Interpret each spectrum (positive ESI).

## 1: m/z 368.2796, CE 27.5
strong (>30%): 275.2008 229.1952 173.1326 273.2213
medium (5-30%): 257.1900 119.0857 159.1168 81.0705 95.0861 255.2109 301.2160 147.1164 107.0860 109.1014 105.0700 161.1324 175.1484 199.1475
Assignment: C21H38NO4+; most likely C21H34O4 as [M+NH4]+. No structure assigned.
Peak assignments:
- 81.0705 = C6H9+
- 95.0861 = C7H11+
- 105.0700 = C8H9+
- 107.0860 = C8H11+
- 109.1014 = C8H13+
- 119.0857 = C9H11+
- 147.1164 = C11H15+
- 159.1168 = C12H15+
- 161.1324 = C12H17+
- 173.1326 = C13H17+
- 175.1484 = C13H19+
- 199.1475 = C15H19+
- 255.2109 = C19H27+
- 257.1900 = C18H25O+
- 273.2213 = C19H29O+ loss of C2H9NO3
- 275.2008 = C18H27O2+ loss of C3H11NO2
- 301.2160 = C20H29O2+ loss of CH9NO2
Chance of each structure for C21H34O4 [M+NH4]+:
- COC(=O)C1(C)CCC=C2C1CCC(C)C2(C)CCC1(C)OCCO1, p=0.06
- C=C1CCC2C(C)(C(=O)OC)CCCC2(C)C1CCC(C)CC(=O)O, p=0.05
- something else, p=0.89

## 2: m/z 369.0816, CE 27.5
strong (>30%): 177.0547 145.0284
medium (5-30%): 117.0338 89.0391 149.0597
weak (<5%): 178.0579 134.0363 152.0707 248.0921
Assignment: C16H17O10+; most likely C16H16O10 as [M+H]+. No structure assigned.
Peak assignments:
- 89.0391 = C7H5+
- 117.0338 = C8H5O+
- 145.0284 = C9H5O2+
- 149.0597 = C9H9O2+
- 177.0547 = C10H9O3+

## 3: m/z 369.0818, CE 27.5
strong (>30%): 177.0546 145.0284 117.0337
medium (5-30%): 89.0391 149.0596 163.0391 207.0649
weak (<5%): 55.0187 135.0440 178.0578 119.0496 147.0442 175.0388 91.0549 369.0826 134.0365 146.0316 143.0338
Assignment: C16H17O10+; most likely C16H16O10 as [M+H]+. No structure assigned.
Peak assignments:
- 55.0187 = C3H3O+
- 89.0391 = C7H5+
- 117.0337 = C8H5O+
- 145.0284 = C9H5O2+
- 149.0596 = C9H9O2+
- 163.0391 = C9H7O3+
- 177.0546 = C10H9O3+
- 207.0649 = C11H11O4+
- 369.0826 = C16H17O10+ precursor

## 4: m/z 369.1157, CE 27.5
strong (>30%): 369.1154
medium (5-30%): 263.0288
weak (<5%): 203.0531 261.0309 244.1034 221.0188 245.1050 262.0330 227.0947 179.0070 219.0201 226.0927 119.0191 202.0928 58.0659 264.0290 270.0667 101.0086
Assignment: No annotation.

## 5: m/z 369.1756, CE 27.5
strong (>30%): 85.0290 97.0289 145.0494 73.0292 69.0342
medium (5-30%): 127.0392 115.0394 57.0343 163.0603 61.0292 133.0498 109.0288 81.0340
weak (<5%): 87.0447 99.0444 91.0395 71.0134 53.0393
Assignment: C15H29O10+; most likely C15H28O10 as [M+H]+. No structure assigned.
Peak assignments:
- 57.0343 = C3H5O+
- 61.0292 = C2H5O2+
- 69.0342 = C4H5O+
- 73.0292 = C3H5O2+
- 81.0340 = C5H5O+
- 85.0290 = C4H5O2+
- 87.0447 = C4H7O2+
- 97.0289 = C5H5O2+
- 99.0444 = C5H7O2+
- 109.0288 = C6H5O2+
- 115.0394 = C5H7O3+
- 127.0392 = C6H7O3+
- 133.0498 = C5H9O4+
- 145.0494 = C6H9O4+
- 163.0603 = C6H11O5+

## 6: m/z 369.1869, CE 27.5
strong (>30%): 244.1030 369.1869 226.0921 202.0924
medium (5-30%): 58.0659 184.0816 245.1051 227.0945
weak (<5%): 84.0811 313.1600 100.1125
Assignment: Not annotated.

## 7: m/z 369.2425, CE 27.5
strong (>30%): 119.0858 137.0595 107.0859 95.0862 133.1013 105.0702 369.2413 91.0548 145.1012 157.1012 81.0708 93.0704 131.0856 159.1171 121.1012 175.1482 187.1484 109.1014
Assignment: The ion is C24H33O3+.
Peak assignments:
- 81.0708 = C6H9+
- 91.0548 = C7H7+
- 93.0704 = C7H9+
- 95.0862 = C7H11+
- 105.0702 = C8H9+
- 107.0859 = C8H11+
- 109.1014 = C8H13+
- 119.0858 = C9H11+
- 121.1012 = C9H13+
- 131.0856 = C10H11+
- 133.1013 = C10H13+
- 137.0595 = C8H9O2+
- 145.1012 = C11H13+
- 157.1012 = C12H13+
- 159.1171 = C12H15+
- 175.1482 = C13H19+
- 187.1484 = C14H19+
- 369.2413 = C24H33O3+ precursor

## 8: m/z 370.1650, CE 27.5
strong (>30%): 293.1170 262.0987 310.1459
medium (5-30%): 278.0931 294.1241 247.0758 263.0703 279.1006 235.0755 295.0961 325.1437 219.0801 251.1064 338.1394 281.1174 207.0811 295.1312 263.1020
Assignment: The ion is C21H24NO5+.
Peak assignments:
- 207.0811 = C15H11O+
- 219.0801 = C16H11O+
- 235.0755 = C16H11O2+
- 251.1064 = C17H15O2+
- 262.0987 = C18H14O2+•
- 281.1174 = C18H17O3+ loss of C3H7NO2
- 293.1170 = C19H17O3+ loss of C2H7NO2
- 295.0961 = C18H15O4+ loss of C3H9NO
- 325.1437 = C20H21O4+ loss of CH3NO
- 338.1394 = C20H20NO4+ loss of CH4O

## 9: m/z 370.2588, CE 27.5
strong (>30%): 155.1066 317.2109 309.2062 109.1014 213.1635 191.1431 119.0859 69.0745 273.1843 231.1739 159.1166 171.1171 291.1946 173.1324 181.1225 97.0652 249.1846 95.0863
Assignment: C20H36NO5+; most likely C20H32O5 as [M+NH4]+. No structure assigned.
Peak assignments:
- 95.0863 = C7H11+
- 97.0652 = C6H9O+
- 109.1014 = C8H13+
- 119.0859 = C9H11+
- 155.1066 = C9H15O2+
- 159.1166 = C12H15+
- 171.1171 = C13H15+
- 173.1324 = C13H17+
- 181.1225 = C11H17O2+
- 191.1431 = C13H19O+
- 249.1846 = C16H25O2+
- 309.2062 = C18H29O4+ loss of C2H7NO
- 317.2109 = C20H29O3+ loss of 2 H2O + NH3
Chance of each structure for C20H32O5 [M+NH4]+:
- 15-keto Prostaglandin E1, CCCCCC(=O)C=CC1C(O)CC(=O)C1CCCCCCC(=O)O, p=0.15
- something else, p=0.85

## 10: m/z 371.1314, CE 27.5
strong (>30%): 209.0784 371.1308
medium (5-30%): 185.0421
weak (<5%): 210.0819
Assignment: The ion is C15H24NaO9+.
Peak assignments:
- 185.0421 = C6H10NaO5+
- 209.0784 = C9H14NaO4+
- 371.1308 = C15H24NaO9+ precursor

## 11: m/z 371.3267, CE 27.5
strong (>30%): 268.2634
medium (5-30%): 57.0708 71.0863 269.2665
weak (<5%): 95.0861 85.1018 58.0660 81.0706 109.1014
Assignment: Level 2: Myristamidopropyl betaine | C21H43N2O3 | [M]+ | CCCCCCCCCCCCCC(=O)NCCC[N+](C)(C)CC(=O)O Branching and double-bond position are not determined by this spectrum.
Peak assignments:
- 57.0708 = C4H9+
- 71.0863 = C5H11+
- 81.0706 = C6H9+
- 85.1018 = C6H13+
- 95.0861 = C7H11+
- 109.1014 = C8H13+
- 268.2634 = C17H34NO+

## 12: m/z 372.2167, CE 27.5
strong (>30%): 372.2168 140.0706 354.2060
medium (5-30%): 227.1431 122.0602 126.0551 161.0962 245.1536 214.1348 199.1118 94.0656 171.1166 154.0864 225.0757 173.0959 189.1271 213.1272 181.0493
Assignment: The ion is C22H30NO4+.
Peak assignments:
- 94.0656 = C6H8N+
- 122.0602 = C7H8NO+
- 126.0551 = C6H8NO2+
- 140.0706 = C7H10NO2+
- 154.0864 = C8H12NO2+
- 161.0962 = C11H13O+
- 171.1166 = C13H15+
- 173.0959 = C12H13O+
- 181.0493 = C9H9O4+
- 189.1271 = C13H17O+
- 199.1118 = C14H15O+
- 213.1272 = C15H17O+
- 214.1348 = C15H18O+•
- 227.1431 = C16H19O+
- 245.1536 = C16H21O2+
- 354.2060 = C22H28NO3+ loss of H2O
- 372.2168 = C22H30NO4+ precursor

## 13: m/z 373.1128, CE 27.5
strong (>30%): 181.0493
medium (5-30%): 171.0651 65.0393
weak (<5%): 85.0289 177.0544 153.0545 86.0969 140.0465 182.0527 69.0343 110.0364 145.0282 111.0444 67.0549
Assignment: C16H21O10+; most likely C16H20O10 as [M+H]+. No structure assigned.
Peak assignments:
- 65.0393 = C5H5+
- 85.0289 = C4H5O2+
- 171.0651 = C8H11O4+
- 177.0544 = C10H9O3+
- 181.0493 = C9H9O4+
Chance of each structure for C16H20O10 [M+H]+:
- COc1cc(C(=O)OC2(C(=O)O)CC(O)C(O)C(O)C2)cc(OC)c1O, p=0.10
- COc1cc(C(=O)OC2CC(O)(C(=O)O)CC(O)C2O)cc(OC)c1O (in silico), p=0.05
- something else, p=0.85

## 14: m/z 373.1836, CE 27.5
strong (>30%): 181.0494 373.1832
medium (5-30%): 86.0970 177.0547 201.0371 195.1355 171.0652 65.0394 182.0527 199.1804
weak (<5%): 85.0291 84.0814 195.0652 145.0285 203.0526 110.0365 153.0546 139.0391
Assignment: Unknown.

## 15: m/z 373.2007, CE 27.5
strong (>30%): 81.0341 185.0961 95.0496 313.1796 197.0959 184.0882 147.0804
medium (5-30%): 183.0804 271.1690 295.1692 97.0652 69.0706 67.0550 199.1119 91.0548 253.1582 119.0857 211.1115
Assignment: The ion is C22H29O5+.
Peak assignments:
- 67.0550 = C5H7+
- 69.0706 = C5H9+
- 81.0341 = C5H5O+
- 91.0548 = C7H7+
- 95.0496 = C6H7O+
- 97.0652 = C6H9O+
- 119.0857 = C9H11+
- 147.0804 = C10H11O+
- 183.0804 = C13H11O+
- 184.0882 = C13H12O+•
- 185.0961 = C13H13O+
- 197.0959 = C14H13O+
- 199.1119 = C14H15O+
- 211.1115 = C15H15O+
- 253.1582 = C18H21O+
- 271.1690 = C18H23O2+
- 295.1692 = C20H23O2+ loss of C2H6O3
- 313.1796 = C20H25O3+ loss of C2H4O2

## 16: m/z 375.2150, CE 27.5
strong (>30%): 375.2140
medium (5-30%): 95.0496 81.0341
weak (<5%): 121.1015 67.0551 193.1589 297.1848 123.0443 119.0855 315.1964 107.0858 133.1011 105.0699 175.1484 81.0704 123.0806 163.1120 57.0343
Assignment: No annotation.

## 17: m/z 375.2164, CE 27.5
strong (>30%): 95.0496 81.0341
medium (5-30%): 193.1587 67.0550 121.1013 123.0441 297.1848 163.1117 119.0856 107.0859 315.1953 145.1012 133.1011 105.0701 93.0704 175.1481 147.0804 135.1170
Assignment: The ion is C22H31O5+. Class: Prenol lipids.
Peak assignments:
- 67.0550 = C5H7+
- 81.0341 = C5H5O+
- 93.0704 = C7H9+
- 95.0496 = C6H7O+
- 105.0701 = C8H9+
- 107.0859 = C8H11+
- 119.0856 = C9H11+
- 121.1013 = C9H13+
- 123.0441 = C7H7O2+
- 133.1011 = C10H13+
- 135.1170 = C10H15+
- 145.1012 = C11H13+
- 147.0804 = C10H11O+
- 163.1117 = C11H15O+
- 175.1481 = C13H19+
- 193.1587 = C13H21O+
- 297.1848 = C20H25O2+ loss of C2H6O3
- 315.1953 = C20H27O3+ loss of C2H4O2

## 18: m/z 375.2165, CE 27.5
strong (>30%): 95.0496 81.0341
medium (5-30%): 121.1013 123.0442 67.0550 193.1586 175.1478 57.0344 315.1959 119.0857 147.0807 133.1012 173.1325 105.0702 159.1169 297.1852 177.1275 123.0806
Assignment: The ion is C22H31O5+.
Peak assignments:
- 57.0344 = C3H5O+
- 67.0550 = C5H7+
- 81.0341 = C5H5O+
- 95.0496 = C6H7O+
- 105.0702 = C8H9+
- 119.0857 = C9H11+
- 121.1013 = C9H13+
- 123.0442 = C7H7O2+
- 123.0806 = C8H11O+
- 133.1012 = C10H13+
- 147.0807 = C10H11O+
- 159.1169 = C12H15+
- 173.1325 = C13H17+
- 175.1478 = C13H19+
- 177.1275 = C12H17O+
- 193.1586 = C13H21O+
- 297.1852 = C20H25O2+ loss of C2H6O3
- 315.1959 = C20H27O3+ loss of C2H4O2

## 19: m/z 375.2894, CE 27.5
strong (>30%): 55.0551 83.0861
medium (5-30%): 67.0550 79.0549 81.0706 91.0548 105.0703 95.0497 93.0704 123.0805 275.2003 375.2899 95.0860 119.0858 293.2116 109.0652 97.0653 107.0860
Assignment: The ion is C24H39O3+.
Peak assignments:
- 55.0551 = C4H7+
- 67.0550 = C5H7+
- 79.0549 = C6H7+
- 81.0706 = C6H9+
- 83.0861 = C6H11+
- 91.0548 = C7H7+
- 93.0704 = C7H9+
- 95.0497 = C6H7O+
- 95.0860 = C7H11+
- 97.0653 = C6H9O+
- 105.0703 = C8H9+
- 107.0860 = C8H11+
- 109.0652 = C7H9O+
- 119.0858 = C9H11+
- 123.0805 = C8H11O+
- 275.2003 = C18H27O2+
- 293.2116 = C18H29O3+ loss of C6H10
- 375.2899 = C24H39O3+ precursor

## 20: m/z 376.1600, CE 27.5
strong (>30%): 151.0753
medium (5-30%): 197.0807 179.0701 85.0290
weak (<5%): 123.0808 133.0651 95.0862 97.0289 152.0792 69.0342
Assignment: C16H26NO9+; most likely C16H22O9 as [M+NH4]+. No structure assigned.
Peak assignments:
- 85.0290 = C4H5O2+
- 123.0808 = C8H11O+
- 151.0753 = C9H11O2+
- 179.0701 = C10H11O3+
- 197.0807 = C10H13O4+
Chance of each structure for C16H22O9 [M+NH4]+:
- COc1ccc(CC(=O)OC2OC(CO)C(O)C(O)C2O)c(OC)c1 (in silico), p=0.10
- something else, p=0.90

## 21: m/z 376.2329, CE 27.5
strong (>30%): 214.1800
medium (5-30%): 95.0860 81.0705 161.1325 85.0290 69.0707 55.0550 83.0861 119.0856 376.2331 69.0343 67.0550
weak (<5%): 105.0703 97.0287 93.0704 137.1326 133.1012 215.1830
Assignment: C18H34NO7+; most likely C18H33NO7 as [M+H]+. No structure assigned.
Peak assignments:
- 55.0550 = C4H7+
- 67.0550 = C5H7+
- 69.0343 = C4H5O+
- 69.0707 = C5H9+
- 81.0705 = C6H9+
- 83.0861 = C6H11+
- 85.0290 = C4H5O2+
- 93.0704 = C7H9+
- 95.0860 = C7H11+
- 97.0287 = C5H5O2+
- 105.0703 = C8H9+
- 119.0856 = C9H11+
- 133.1012 = C10H13+
- 137.1326 = C10H17+
- 161.1325 = C12H17+
- 214.1800 = C12H24NO2+
- 376.2331 = C18H34NO7+ precursor

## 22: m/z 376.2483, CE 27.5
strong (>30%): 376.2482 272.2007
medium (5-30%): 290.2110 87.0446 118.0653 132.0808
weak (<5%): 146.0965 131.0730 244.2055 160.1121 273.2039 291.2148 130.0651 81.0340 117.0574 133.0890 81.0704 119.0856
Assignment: Tentative composition C22H34NO4+.
Peak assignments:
- 87.0446 = C4H7O2+
- 118.0653 = C8H8N+
- 132.0808 = C9H10N+
- 146.0965 = C10H12N+
- 160.1121 = C11H14N+
- 244.2055 = C17H26N+
- 272.2007 = C18H26NO+
- 290.2110 = C18H28NO2+ loss of C4H6O2
- 376.2482 = C22H34NO4+ precursor

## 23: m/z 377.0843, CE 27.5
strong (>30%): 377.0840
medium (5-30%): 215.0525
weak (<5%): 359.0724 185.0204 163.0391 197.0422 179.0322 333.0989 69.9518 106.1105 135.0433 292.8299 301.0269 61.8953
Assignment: Chlorogenic Acid, C16H18O9, [M+Na]+, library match (level 2). SMILES O=C(C=Cc1ccc(O)c(O)c1)OC1CC(O)(C(=O)O)CC(O)C1O.
Peak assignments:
- 163.0391 = C9H7O3+ caffeoyl acylium
- 179.0322 = C7H8NaO4+
- 185.0204 = C9H6NaO3+
- 197.0422 = C7H10NaO5+
- 215.0525 = C7H12NaO6+
- 377.0840 = C16H18NaO9+ precursor

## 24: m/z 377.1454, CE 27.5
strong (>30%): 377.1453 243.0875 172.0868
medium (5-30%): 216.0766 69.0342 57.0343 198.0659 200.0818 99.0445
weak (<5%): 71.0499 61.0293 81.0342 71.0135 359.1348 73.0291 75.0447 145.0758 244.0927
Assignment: Neutral formula C17H20N4O6 ([M+H]+); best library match Riboflavin, SMILES c12nc3cc(C)c(C)cc3n(CC(O)C(O)C(O)CO)c-1nc(=O)[nH]c2=O.
Peak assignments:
- 57.0343 = C3H5O+
- 61.0293 = C2H5O2+
- 69.0342 = C4H5O+
- 71.0135 = C3H3O2+
- 71.0499 = C4H7O+
- 73.0291 = C3H5O2+
- 75.0447 = C3H7O2+
- 81.0342 = C5H5O+
- 99.0445 = C5H7O2+
- 172.0868 = C10H10N3+
- 198.0659 = C11H8N3O+
- 200.0818 = C11H10N3O+
- 216.0766 = C11H10N3O2+
- 359.1348 = C17H19N4O5+ loss of H2O
- 377.1453 = C17H21N4O6+ precursor

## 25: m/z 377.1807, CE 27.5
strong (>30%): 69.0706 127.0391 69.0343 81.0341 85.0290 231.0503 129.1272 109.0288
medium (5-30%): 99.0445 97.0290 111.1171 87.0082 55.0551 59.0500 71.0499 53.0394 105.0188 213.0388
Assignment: The ion is C17H29O9+.
Peak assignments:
- 53.0394 = C4H5+
- 55.0551 = C4H7+
- 59.0500 = C3H7O+
- 69.0343 = C4H5O+
- 69.0706 = C5H9+
- 71.0499 = C4H7O+
- 81.0341 = C5H5O+
- 85.0290 = C4H5O2+
- 87.0082 = C3H3O3+
- 97.0290 = C5H5O2+
- 99.0445 = C5H7O2+
- 105.0188 = C3H5O4+
- 109.0288 = C6H5O2+
- 111.1171 = C8H15+
- 127.0391 = C6H7O3+
- 129.1272 = C8H17O+
- 231.0503 = C9H11O7+

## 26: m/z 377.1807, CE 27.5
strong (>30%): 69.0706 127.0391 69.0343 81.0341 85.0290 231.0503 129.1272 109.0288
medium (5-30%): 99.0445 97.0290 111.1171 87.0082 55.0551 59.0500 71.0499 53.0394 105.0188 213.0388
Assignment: The ion is C17H29O9+.
Peak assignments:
- 53.0394 = C4H5+
- 55.0551 = C4H7+
- 59.0500 = C3H7O+
- 69.0343 = C4H5O+
- 69.0706 = C5H9+
- 71.0499 = C4H7O+
- 81.0341 = C5H5O+
- 85.0290 = C4H5O2+
- 87.0082 = C3H3O3+
- 97.0290 = C5H5O2+
- 99.0445 = C5H7O2+
- 105.0188 = C3H5O4+
- 109.0288 = C6H5O2+
- 111.1171 = C8H15+
- 127.0391 = C6H7O3+
- 129.1272 = C8H17O+
- 231.0503 = C9H11O7+

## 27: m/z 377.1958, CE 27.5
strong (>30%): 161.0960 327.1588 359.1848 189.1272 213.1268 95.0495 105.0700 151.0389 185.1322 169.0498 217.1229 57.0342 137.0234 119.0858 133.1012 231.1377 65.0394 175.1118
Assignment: C21H29O6+; most likely C21H28O6 as [M+H]+. No structure assigned.
Peak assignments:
- 57.0342 = C3H5O+
- 65.0394 = C5H5+
- 95.0495 = C6H7O+
- 105.0700 = C8H9+
- 119.0858 = C9H11+
- 133.1012 = C10H13+
- 137.0234 = C7H5O3+
- 151.0389 = C8H7O3+
- 161.0960 = C11H13O+
- 169.0498 = C8H9O4+
- 175.1118 = C12H15O+
- 185.1322 = C14H17+
- 189.1272 = C13H17O+
- 213.1268 = C15H17O+
- 217.1229 = C14H17O2+
- 231.1377 = C15H19O2+
- 327.1588 = C20H23O4+ loss of CH6O2
- 359.1848 = C21H27O5+ loss of H2O

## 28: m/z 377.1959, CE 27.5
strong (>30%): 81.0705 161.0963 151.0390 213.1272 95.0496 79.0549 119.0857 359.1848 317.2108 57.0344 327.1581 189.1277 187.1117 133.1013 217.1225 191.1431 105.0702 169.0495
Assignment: C21H29O6+; most likely C21H28O6 as [M+H]+. No structure assigned.
Peak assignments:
- 57.0344 = C3H5O+
- 79.0549 = C6H7+
- 81.0705 = C6H9+
- 95.0496 = C6H7O+
- 105.0702 = C8H9+
- 119.0857 = C9H11+
- 133.1013 = C10H13+
- 151.0390 = C8H7O3+
- 161.0963 = C11H13O+
- 169.0495 = C8H9O4+
- 187.1117 = C13H15O+
- 189.1277 = C13H17O+
- 191.1431 = C13H19O+
- 213.1272 = C15H17O+
- 217.1225 = C14H17O2+
- 359.1848 = C21H27O5+ loss of H2O

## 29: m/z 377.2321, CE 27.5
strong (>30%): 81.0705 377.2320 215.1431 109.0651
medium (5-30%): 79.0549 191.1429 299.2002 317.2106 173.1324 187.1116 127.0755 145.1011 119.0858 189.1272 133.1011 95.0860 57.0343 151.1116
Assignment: The ion is C22H33O5+.
Peak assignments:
- 57.0343 = C3H5O+
- 79.0549 = C6H7+
- 81.0705 = C6H9+
- 95.0860 = C7H11+
- 109.0651 = C7H9O+
- 119.0858 = C9H11+
- 127.0755 = C7H11O2+
- 133.1011 = C10H13+
- 145.1011 = C11H13+
- 151.1116 = C10H15O+
- 173.1324 = C13H17+
- 187.1116 = C13H15O+
- 189.1272 = C13H17O+
- 191.1429 = C13H19O+
- 215.1431 = C15H19O+
- 299.2002 = C20H27O2+ loss of C2H6O3
- 317.2106 = C20H29O3+ loss of C2H4O2
- 377.2320 = C22H33O5+ precursor

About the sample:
Species named by the depositors: Leonurus japonicus
MS platform: Q Exactive
Dataset: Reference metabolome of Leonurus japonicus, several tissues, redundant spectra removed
